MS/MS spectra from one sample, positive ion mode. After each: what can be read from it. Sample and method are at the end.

dict(spectrum_id="F1", pepmass=286.0913, charge="1+", masses=[70.0655,84.0808,85.0285,90.9480,96.0460,97.0283,99.0443,106.0286,109.0286,110.8806,116.0704,124.0393,127.0389,173.0130,178.8336,200.1269,272.0300,286.0924], heights=[42,38,43,24,20,26,37,174,37,23,47,999,38,44,22,22,21,572], annotation=["C4H8N+","","C4H5O2+","","","","","C6H4NO+","","","C5H10NO2+","C6H6NO2+","","","","","","C12H16NO7+ (precursor)"])
Call: Ion formula C12H16NO7+; adduct and structure open. It comes off at 0.4 min.

dict(spectrum_id="F2", pepmass=273.1115, charge="1+", masses=[80.9431,95.0492,121.0643,123.0439,137.0598,149.0595,151.0752,153.0702,181.0651,189.0539,195.0804,209.0594,213.0907,229.0841,241.0859,273.1088], heights=[43,59,192,999,65,454,107,86,460,63,70,172,474,57,480,274], annotation=["","C6H7O+","C8H9O+","C7H7O2+","C8H9O2+","C9H9O2+","C9H11O2+","C12H9+","C13H9O+","C11H9O3+","C14H11O+","C14H9O2+","C14H13O2+","","C15H13O3+","C16H17O4+ (precursor)"])
Call: Likely formula C16H16O4 ([M+H]+, ion C16H17O4+). Likely class: Stilbenes. It comes off at 1.9 min.
Candidates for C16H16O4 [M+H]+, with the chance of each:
30% 3,3'-dimethoxystilbene-4,4'-diol, COc1cc(C=Cc2ccc(O)c(OC)c2)ccc1O
7% COc1ccc(C=Cc2ccc(OC)c(O)c2)cc1O
6% COc1cc(C=Cc2cccc(OC)c2O)ccc1O
57% none of these

dict(spectrum_id="F3", pepmass=179.0700, charge="1+", masses=[91.0540,95.0488,105.0697,107.0491,109.0647,119.0493,119.0854,133.0279,133.0645,133.1011,135.0443,137.0595,147.0439,151.0391,151.0751,151.1118,161.0963,179.0707], heights=[443,142,270,105,254,740,243,105,121,379,106,224,886,350,142,114,280,999], annotation=["C7H7+","C6H7O+","C8H9+","C7H7O+","C7H9O+","C8H7O+","","C8H5O2+","C9H9O+","","C8H7O2+","C8H9O2+","C9H7O2+","C8H7O3+","C9H11O2+","","","C10H11O3+ (precursor)"])
Call: Ion formula C10H11O3+; adduct and structure open. It comes off at 1.0 min.

dict(spectrum_id="F4", pepmass=501.1573, charge="1+", masses=[77.9450,96.0375,127.0362,137.8953,159.1410,185.0431,206.0551,207.0632,243.9545,261.9193,317.0836,318.0901,369.1158,501.1576], heights=[12,14,16,13,13,16,134,29,14,13,269,18,28,999], annotation=["","","C4H8NaO3+","","","","C9H11NaO4+•","C9H12NaO4+","","","C11H18NaO9+","","C15H22NaO9+","C20H30NaO13+ (precursor)"])
Call: Likely formula C20H30O13 ([M+Na]+, ion C20H30NaO13+). Likely class: Organooxygen compounds. It comes off at 0.6 min.

dict(spectrum_id="F5", pepmass=493.1671, charge="1+", masses=[62.0763,97.1119,193.8702,205.0470,206.0496,266.0760,267.0836,297.7960,341.3106,493.1674], heights=[15,17,18,999,25,115,26,18,16,647], annotation=["","","","C9H10NaO4+","","C11H15NaO6+•","","","","C22H30NaO11+ (precursor)"])
Call: Likely formula C22H30O11 ([M+Na]+, ion C22H30NaO11+). It comes off at 1.9 min.
Candidates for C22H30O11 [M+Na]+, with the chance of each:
18% COc1cc(C(O)C(CO)Oc2c(OC)cc(C(O)C(O)CO)cc2OC)cc(OC)c1O (in silico)
82% none of these

dict(spectrum_id="F6", pepmass=231.0648, charge="1+", masses=[71.0495,90.9254,91.0538,115.0542,143.0492,145.0657,147.0801,160.0519,167.0706,171.0440,171.1172,172.1314,175.0750,183.0878,199.0390,203.0697,213.0903,231.0640], heights=[50,61,68,302,242,53,60,79,112,367,76,66,276,69,371,999,71,779], annotation=["","","C7H7+","C9H7+","C10H7O+","C10H9O+","C10H11O+","","","C11H7O2+","","","C11H11O2+","","C12H7O3+","C12H11O3+","","C13H11O4+ (precursor)"])
Call: Ion formula C13H11O4+; adduct and structure open. It comes off at 2.1 min.

dict(spectrum_id="F7", pepmass=199.0592, charge="1+", masses=[69.0339,74.0966,83.1177,95.0490,100.0756,123.0443,125.0228,140.0467,143.0856,155.0712,156.0934,166.0767,171.1168,181.0492,181.0862,181.1012,184.0878,199.0586], heights=[81,297,34,245,73,189,41,999,99,138,270,42,270,154,94,149,83,57], annotation=["C4H5O+","","","C6H7O+","","C7H7O2+","C6H5O3+","C7H8O3+•","","","","","","C9H9O4+","","","","C9H11O5+ (precursor)"])
Call: Likely formula C9H10O5 ([M+H]+, ion C9H11O5+). Likely class: Benzene and substituted derivatives. It comes off at 1.7 min.
Candidates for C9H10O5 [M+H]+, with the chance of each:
17% Syringic acid, COc1cc(C(=O)O)cc(OC)c1O
13% 3-Hydroxy-4,5-dimethoxybenzoic acid, COc1cc(C(=O)O)cc(O)c1OC
70% none of these

dict(spectrum_id="F8", pepmass=224.1279, charge="1+", masses=[55.0546,99.0438,121.0284,124.0756,165.0546,166.0585,167.0704,224.1278], heights=[16,19,102,27,999,32,21,109], annotation=["","","C7H5O2+","","C9H9O3+","","","C12H18NO3+ (precursor)"])
Call: Ion formula C12H18NO3+; adduct and structure open. Likely class: Benzene and substituted derivatives. It comes off at 0.6 min.

dict(spectrum_id="F9", pepmass=529.1880, charge="1+", masses=[67.0627,127.9055,234.0862,235.0948,317.0841,404.3383,413.4961,529.1874], heights=[42,42,210,55,203,52,61,999], annotation=["","","C11H15NaO4+•","C11H16NaO4+","C11H18NaO9+","","","C22H34NaO13+ (precursor)"])
Call: Likely formula C22H34O13 ([M+Na]+, ion C22H34NaO13+). Likely class: Organooxygen compounds. It comes off at 2.0 min.

dict(spectrum_id="F10", pepmass=119.0489, charge="1+", masses=[53.0391,58.0656,59.0734,59.9306,65.0389,78.9304,78.9970,79.0543,91.0542,92.0575,93.0697,95.0493,97.0075,103.0541,104.0619,115.0542,117.0697,119.0490], heights=[17,178,192,17,45,11,10,39,999,22,35,10,126,67,50,17,254,286], annotation=["","","","","C5H5+","","","","C7H7+","","","","","","","","","C8H7O+ (precursor)"])
Call: Ion formula C8H7O+; adduct and structure open. It comes off at 1.5 min.
Candidates, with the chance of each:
18% Phenylacetic acid, O=C(O)Cc1ccccc1 as [M+H-H2O]+
7% Benzofuran, c1ccc2occc2c1 as [M+H]+
4% 2-[(E)-but-1-en-3-ynyl]furan, C#CC=Cc1ccco1 as [M+H]+
71% none of these

dict(spectrum_id="F11", pepmass=513.1568, charge="1+", masses=[62.0781,91.9353,140.0680,185.0413,206.0543,207.0619,278.0346,280.8734,329.0837,369.1138,451.1581,453.1364,499.3740,513.1567], heights=[25,31,142,55,64,52,32,35,236,43,145,71,38,999], annotation=["","","","C6H10NaO5+","C9H11NaO4+•","C9H12NaO4+","","","C12H18NaO9+","","C20H28NaO10+","C19H26NaO11+","","C21H30NaO13+ (precursor)"])
Call: Likely formula C21H30O13 ([M+Na]+, ion C21H30NaO13+). Likely class: Saccharolipids. It comes off at 2.2 min.
Candidates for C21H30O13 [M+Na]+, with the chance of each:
15% COc1cc(CO)cc(OC)c1OC1OC(COC(=O)CC(C)(O)CC(=O)O)C(O)C(O)C1O (in silico)
6% COc1cc(OC2OC(COC(=O)CC(C)(O)CC(=O)O)C(O)C(O)C2O)cc(OC)c1OC (in silico)
79% none of these

dict(spectrum_id="F12", pepmass=218.1750, charge="1+", masses=[62.9468,73.9041,74.0602,88.0759,97.0651,109.0640,129.1022,156.1384,182.1539,200.0731,200.1642,201.1665,218.1752], heights=[9,10,24,13,11,11,13,376,200,12,578,13,999], annotation=["","","C3H8NO+","","","","","C9H18NO+","C11H20NO+","","C11H22NO2+","","C11H24NO3+ (precursor)"])
Call: Likely formula C11H23NO3 ([M+H]+, ion C11H24NO3+). It comes off at 0.5 min.

dict(spectrum_id="F13", pepmass=293.1162, charge="1+", masses=[95.0492,193.1387,211.0753,223.0754,223.1124,229.1021,233.0960,236.0829,237.0917,247.1116,249.0910,250.0978,251.1065,257.0958,265.1228,275.1061,276.1101,293.1176], heights=[60,39,334,87,40,69,122,38,38,127,103,81,465,241,131,999,94,852], annotation=["C6H7O+","","C14H11O2+","C15H11O2+","C16H15O+","","C17H13O+","","","C18H15O+","C17H13O2+","","C17H15O2+","C19H13O+","C18H17O2+","C19H15O2+","","C19H17O3+ (precursor)"])
Call: Ion formula C19H17O3+; adduct and structure open. It comes off at 2.3 min.

dict(spectrum_id="F14", pepmass=273.1117, charge="1+", masses=[121.0646,123.0439,137.0594,149.0597,151.0751,153.0695,167.0708,167.0850,181.0646,191.8189,195.0812,209.0592,213.0911,241.0855,258.1795,268.7400,273.1082], heights=[281,149,82,961,382,347,70,91,946,79,90,341,999,903,88,74,119], annotation=["C8H9O+","C7H7O2+","C8H9O2+","C9H9O2+","C9H11O2+","C12H9+","","C13H11+","C13H9O+","","C14H11O+","C14H9O2+","C14H13O2+","C15H13O3+","","",""])
Call: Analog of Rhapontigenin (COc1ccc(C=Cc2cc(O)cc(O)c2)cc1O); mass difference +14.0157, +CH2. That gives C16H16O4 ([M+H]+). The formula is firmer than the structure. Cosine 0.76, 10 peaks. It comes off at 0.8 min.

dict(spectrum_id="F15", pepmass=155.0335, charge="1+", masses=[68.9974,71.0493,72.9373,90.9477,95.0490,95.0854,97.0648,99.0439,109.0282,109.0645,112.0154,113.9636,123.0437,127.0388,128.0421,131.9741,140.0466,155.0338], heights=[52,50,151,63,144,39,54,167,100,55,107,263,54,999,36,142,142,359], annotation=["C3HO2+","C4H7O+","","","","","","C5H7O2+","C6H5O2+","","C5H4O3+•","","","C6H7O3+","","","","C7H7O4+ (precursor)"])
Call: Likely formula C7H6O4 ([M+H]+, ion C7H7O4+). It comes off at 1.8 min.

dict(spectrum_id="F16", pepmass=246.1694, charge="1+", masses=[60.0812,69.0702,97.0647,99.0439,115.0754,125.0591,127.0751,143.0706,167.9082,187.0963,199.0645,200.0661,217.0750,218.0783,227.0600,246.1694], heights=[30,105,83,199,115,14,55,18,13,999,88,40,91,66,17,345], annotation=["","C5H9+","C6H9O+","C5H7O2+","C6H11O2+","","C7H11O2+","","","C9H15O4+","","","","","","C12H24NO4+ (precursor)"])
Call: Best ion formula, uncertain: C12H24NO4+. Likely class: Organonitrogen compounds. It comes off at 1.0 min.

dict(spectrum_id="F17", pepmass=297.1301, charge="1+", masses=[58.9726,66.0346,93.0702,97.0651,99.0439,107.9502,139.0373,155.0314,159.0803,165.0883,181.0495,181.0844,209.0808,225.1014,239.0899,239.1257,279.1209,297.1305], heights=[8,8,11,8,14,9,16,178,9,110,13,14,15,9,41,13,44,999], annotation=["","","C7H9+","C6H9O+","C5H7O2+","","C5H8NaO3+","C5H8NaO4+","C11H11O+","C8H14NaO2+","","","C11H13O4+","","","C11H20NaO4+","C13H20NaO5+","C13H22NaO6+ (precursor)"])
Call: Likely formula C13H22O6 ([M+Na]+, ion C13H22NaO6+). It comes off at 2.3 min.

dict(spectrum_id="F18", pepmass=367.1355, charge="1+", masses=[56.0092,141.1752,185.0418,205.0471,255.0419,367.1368], heights=[44,59,108,103,60,999], annotation=["","","C6H10NaO5+","C9H10NaO4+","","C16H24NaO8+ (precursor)"])
Call: Ion formula C16H24NaO8+; adduct and structure open. It comes off at 1.8 min.

dict(spectrum_id="F19", pepmass=197.0802, charge="1+", masses=[79.0543,91.0542,95.0491,99.0438,107.0489,109.0279,109.0646,123.0438,123.0802,133.0285,133.1007,137.0596,137.0961,151.0391,165.0544,179.0693,179.1068,197.0800], heights=[68,97,77,49,53,50,452,90,70,363,49,999,76,153,399,64,73,363], annotation=["C6H7+","C7H7+","C6H7O+","","C7H7O+","","C7H9O+","C7H7O2+","","C8H5O2+","","C8H9O2+","","C8H7O3+","C9H9O3+","C10H11O3+","","C10H13O4+ (precursor)"])
Call: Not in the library, but it fragments like 1-(2-hydroxy-4,6-dimethoxyphenyl)-2-methoxyethan-1-one (COCC(=O)c1c(O)cc(OC)cc1OC) offset by -30.0106 = -CH2O. So [M+H]+ of C10H12O4. The scaffold is a hypothesis. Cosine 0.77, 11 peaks. It comes off at 1.2 min.

dict(spectrum_id="F20", pepmass=174.1234, charge="1+", masses=[69.0337,85.0287,86.0602,87.0441,88.0474,91.9733,97.0284,105.0700,111.0558,115.0753,116.0780,128.0819,132.1018,174.1238], heights=[25,30,71,800,19,16,22,18,15,999,32,68,60,712], annotation=["","","C4H8NO+","C4H7O2+","","","","","","C6H11O2+","","C5H10N3O+","C6H14NO2+","C7H16N3O2+ (precursor)"])
Call: Likely formula C7H15N3O2 ([M+H]+, ion C7H16N3O2+). Likely class: Carboxylic acids and derivatives. It comes off at 0.6 min.
Candidates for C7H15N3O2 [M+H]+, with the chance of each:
17% ethyl 4-(diaminomethylideneamino)butanoate, CCOC(=O)CCCNC(=N)N (in silico)
83% none of these

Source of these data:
Sample origin: Homo sapiens
MS platform: Q Exactive
Method: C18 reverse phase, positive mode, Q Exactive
Extract: ethanol-water (9:1)
Treatment: sleep restriction/sleep loss
Time: visit 1
Material: stool
Study: ONR Primary - Stool
